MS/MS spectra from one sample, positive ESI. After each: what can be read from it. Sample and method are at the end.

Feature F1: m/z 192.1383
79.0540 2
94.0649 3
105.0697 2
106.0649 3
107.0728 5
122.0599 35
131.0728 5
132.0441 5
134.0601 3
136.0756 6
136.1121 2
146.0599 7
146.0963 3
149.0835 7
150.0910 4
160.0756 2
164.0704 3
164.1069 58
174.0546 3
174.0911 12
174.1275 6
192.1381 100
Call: Composition C12H18NO+; not identified further. (p = 0.99). Retention 3.4 min.
Fragment ions: 94.0649 C6H8N+ | 106.0649 C7H8N+ | 122.0599 C7H8NO+ | 134.0601 C8H8NO+ | 136.0756 C8H10NO+ | 146.0963 C10H12N+ | 149.0835 C9H11NO+• | 150.0910 C9H12NO+ | 164.1069 C10H14NO+ | 174.1275 C12H16N+ | 192.1381 C12H18NO+ precursor

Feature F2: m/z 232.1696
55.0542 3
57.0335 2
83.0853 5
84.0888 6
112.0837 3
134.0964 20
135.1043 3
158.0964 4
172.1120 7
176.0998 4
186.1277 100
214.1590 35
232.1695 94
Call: Composition C15H22NO+; not identified further. (p = 1.00). Retention 3.4 min.
Fragment ions: 83.0853 C6H11+ | 134.0964 C9H12N+ | 158.0964 C11H12N+ | 172.1120 C12H14N+ | 186.1277 C13H16N+ | 214.1590 C15H20N+ | 232.1695 C15H22NO+ precursor

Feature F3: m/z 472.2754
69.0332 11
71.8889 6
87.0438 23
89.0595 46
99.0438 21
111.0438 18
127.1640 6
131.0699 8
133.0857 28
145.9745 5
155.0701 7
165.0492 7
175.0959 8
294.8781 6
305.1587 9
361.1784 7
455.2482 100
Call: Ion C20H42NO11+, likely [M+NH4]+ of C20H38O11; structure open. (p = 0.88). Retention 3.4 min.
Fragment ions: 69.0332 C4H5O+ | 87.0438 C4H7O2+ | 89.0595 C4H9O2+ | 99.0438 C5H7O2+ | 111.0438 C6H7O2+ | 131.0699 C6H11O3+ | 133.0857 C6H13O3+ | 155.0701 C8H11O3+ | 175.0959 C8H15O4+ | 455.2482 C20H39O11+
Candidates for C20H38O11 [M+NH4]+, with the chance of each: OCCOCCOCCOCCOC=COC=COCCOCCOCCOCCO (in silico) (0.06) | OCCOCCOCCOCCOC1COC2C(OCCOCCOCCO)COC12 (in silico) (0.04) | something else (0.90)

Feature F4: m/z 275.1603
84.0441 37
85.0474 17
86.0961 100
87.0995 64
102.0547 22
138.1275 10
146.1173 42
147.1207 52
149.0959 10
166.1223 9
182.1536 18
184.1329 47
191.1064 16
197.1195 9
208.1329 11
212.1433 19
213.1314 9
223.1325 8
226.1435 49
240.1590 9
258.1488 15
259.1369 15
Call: Ion C12H23N2O5+, likely [M+H]+ of C12H22N2O5; structure open. (p = 0.94). Retention 3.4 min.
Fragment ions: 84.0441 C4H6NO+ | 86.0961 C5H12N+ | 102.0547 C4H8NO2+ | 138.1275 C9H16N+ | 146.1173 C7H16NO2+ | 149.0959 C10H13O+ | 166.1223 C10H16NO+ | 182.1536 C11H20NO+ | 184.1329 C10H18NO2+

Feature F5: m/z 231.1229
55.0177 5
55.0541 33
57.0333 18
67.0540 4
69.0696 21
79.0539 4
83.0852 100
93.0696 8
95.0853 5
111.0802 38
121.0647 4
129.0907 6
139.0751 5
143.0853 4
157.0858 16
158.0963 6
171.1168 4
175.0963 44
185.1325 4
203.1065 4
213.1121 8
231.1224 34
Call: Composition C11H19O5+; not identified further. (p = 0.99). Retention 3.5 min.
Fragment ions: 55.0177 C3H3O+ | 55.0541 C4H7+ | 57.0333 C3H5O+ | 69.0696 C5H9+ | 79.0539 C6H7+ | 83.0852 C6H11+ | 93.0696 C7H9+ | 95.0853 C7H11+ | 111.0802 C7H11O+ | 129.0907 C7H13O2+ | 139.0751 C8H11O2+ | 157.0858 C8H13O3+ | 175.0963 C8H15O4+ | 213.1121 C11H17O4+ | 231.1224 C11H19O5+ precursor
Candidates for C11H18O5 [M+H]+, with the chance of each: 8-(oxiran-2-ylmethoxy)-8-oxooctanoic acid, O=C(O)CCCCCCC(=O)OCC1CO1 (0.26) | something else (0.74)

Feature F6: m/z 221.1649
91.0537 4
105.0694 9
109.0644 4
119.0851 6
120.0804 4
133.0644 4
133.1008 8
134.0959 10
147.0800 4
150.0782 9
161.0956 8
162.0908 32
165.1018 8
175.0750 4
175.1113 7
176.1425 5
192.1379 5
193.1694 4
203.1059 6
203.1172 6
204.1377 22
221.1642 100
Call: Best ion formula, uncertain: C13H21N2O+. (p = 0.78). Retention 3.5 min.
Fragment ions: 91.0537 C7H7+ | 105.0694 C8H9+ | 109.0644 C7H9O+ | 119.0851 C9H11+ | 120.0804 C8H10N+ | 133.0644 C9H9O+ | 133.1008 C10H13+ | 134.0959 C9H12N+ | 147.0800 C10H11O+ | 150.0782 C8H10N2O+• | 161.0956 C11H13O+ | 162.0908 C10H12NO+ | 165.1018 C9H13N2O+ | 175.1113 C12H15O+ | 176.1425 C12H18N+ | 192.1379 C12H18NO+ | 193.1694 C12H21N2+ | 204.1377 C13H18NO+ | 221.1642 C13H21N2O+ precursor

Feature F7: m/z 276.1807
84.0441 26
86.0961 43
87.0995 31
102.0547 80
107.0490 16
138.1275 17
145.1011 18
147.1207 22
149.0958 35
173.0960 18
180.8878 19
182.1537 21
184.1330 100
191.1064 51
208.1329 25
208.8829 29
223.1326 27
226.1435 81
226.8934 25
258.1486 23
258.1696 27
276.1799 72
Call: Ion C13H26NO5+, likely [M+H]+ of C13H25NO5; structure open. (p = 0.87). Retention 3.5 min.
Fragment ions: 84.0441 C4H6NO+ | 86.0961 C5H12N+ | 102.0547 C4H8NO2+ | 107.0490 C7H7O+ | 138.1275 C9H16N+ | 145.1011 C11H13+ | 149.0958 C10H13O+ | 173.0960 C12H13O+ | 182.1537 C11H20NO+ | 184.1330 C10H18NO2+ | 191.1064 C12H15O2+ | 208.1329 C12H18NO2+ | 223.1326 C13H19O3+ | 226.1435 C12H20NO3+ | 258.1696 C13H24NO4+ | 276.1799 C13H26NO5+ precursor

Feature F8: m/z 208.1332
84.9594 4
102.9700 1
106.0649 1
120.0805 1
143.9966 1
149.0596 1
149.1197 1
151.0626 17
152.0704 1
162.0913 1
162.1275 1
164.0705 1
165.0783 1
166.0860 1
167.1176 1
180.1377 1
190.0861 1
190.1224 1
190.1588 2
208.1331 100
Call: Composition C12H18NO2+; not identified further. (p = 0.99). Retention 3.5 min.
Fragment ions: 149.0596 C9H9O2+ | 151.0626 C8H9NO2+• | 152.0704 C8H10NO2+ | 162.0913 C10H12NO+ | 164.0705 C9H10NO2+ | 166.0860 C9H12NO2+ | 190.1224 C12H16NO+ | 208.1331 C12H18NO2+ precursor

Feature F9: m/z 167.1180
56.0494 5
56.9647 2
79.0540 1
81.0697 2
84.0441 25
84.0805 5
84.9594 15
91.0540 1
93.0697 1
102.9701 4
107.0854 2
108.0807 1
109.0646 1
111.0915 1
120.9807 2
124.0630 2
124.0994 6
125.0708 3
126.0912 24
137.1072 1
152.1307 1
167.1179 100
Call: Composition C9H15N2O+; not identified further. (p = 1.00). Retention 3.5 min.
Fragment ions: 56.0494 C3H6N+ | 79.0540 C6H7+ | 81.0697 C6H9+ | 84.0441 C4H6NO+ | 84.0805 C5H10N+ | 93.0697 C7H9+ | 107.0854 C8H11+ | 109.0646 C7H9O+ | 111.0915 C6H11N2+ | 125.0708 C6H9N2O+ | 126.0912 C7H12NO+ | 167.1179 C9H15N2O+ precursor

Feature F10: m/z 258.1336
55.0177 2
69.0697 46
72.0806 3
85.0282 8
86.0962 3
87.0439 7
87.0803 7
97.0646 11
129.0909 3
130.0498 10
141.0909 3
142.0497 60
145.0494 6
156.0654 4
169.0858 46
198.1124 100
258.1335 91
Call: Composition C12H20NO5+; not identified further. Likely class: Carboxylic acids and derivatives. (p = 0.99). Retention 3.5 min.
Fragment ions: 69.0697 C5H9+ | 85.0282 C4H5O2+ | 87.0439 C4H7O2+ | 87.0803 C5H11O+ | 97.0646 C6H9O+ | 130.0498 C5H8NO3+ | 142.0497 C6H8NO3+ | 145.0494 C6H9O4+ | 156.0654 C7H10NO3+ | 169.0858 C9H13O3+ | 198.1124 C10H16NO3+ | 258.1335 C12H20NO5+ precursor

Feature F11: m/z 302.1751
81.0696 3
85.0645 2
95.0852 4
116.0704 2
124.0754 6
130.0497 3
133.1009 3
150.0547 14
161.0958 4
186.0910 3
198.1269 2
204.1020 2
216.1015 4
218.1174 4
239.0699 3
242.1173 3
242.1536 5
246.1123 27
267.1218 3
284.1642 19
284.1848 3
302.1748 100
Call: Composition C18H24NO3+; not identified further. (p = 1.00). Retention 3.5 min.
Fragment ions: 81.0696 C6H9+ | 85.0645 C5H9O+ | 95.0852 C7H11+ | 116.0704 C5H10NO2+ | 124.0754 C7H10NO+ | 130.0497 C5H8NO3+ | 133.1009 C10H13+ | 150.0547 C8H8NO2+ | 161.0958 C11H13O+ | 186.0910 C12H12NO+ | 198.1269 C14H16N+ | 204.1020 C12H14NO2+ | 216.1015 C13H14NO2+ | 218.1174 C13H16NO2+ | 242.1173 C15H16NO2+ | 242.1536 C16H20NO+ | 246.1123 C14H16NO3+ | 284.1642 C18H22NO2+ | 302.1748 C18H24NO3+ precursor

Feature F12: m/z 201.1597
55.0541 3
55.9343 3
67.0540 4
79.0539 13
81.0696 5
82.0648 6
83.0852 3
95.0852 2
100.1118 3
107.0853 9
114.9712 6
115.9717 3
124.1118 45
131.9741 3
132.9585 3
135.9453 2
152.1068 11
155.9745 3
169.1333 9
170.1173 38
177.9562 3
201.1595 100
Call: Composition C10H21N2O2+; not identified further. (p = 0.99). Retention 3.6 min.
Fragment ions: 55.0541 C4H7+ | 67.0540 C5H7+ | 79.0539 C6H7+ | 81.0696 C6H9+ | 82.0648 C5H8N+ | 83.0852 C6H11+ | 95.0852 C7H11+ | 100.1118 C6H14N+ | 107.0853 C8H11+ | 124.1118 C8H14N+ | 152.1068 C9H14NO+ | 169.1333 C9H17N2O+ | 170.1173 C9H16NO2+ | 201.1595 C10H21N2O2+ precursor

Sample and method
Instrument: Orbitrap Fusion Lumos
Study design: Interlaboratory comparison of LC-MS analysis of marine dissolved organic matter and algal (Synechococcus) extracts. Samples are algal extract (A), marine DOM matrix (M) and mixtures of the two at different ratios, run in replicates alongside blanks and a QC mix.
Material: algal extract
Method: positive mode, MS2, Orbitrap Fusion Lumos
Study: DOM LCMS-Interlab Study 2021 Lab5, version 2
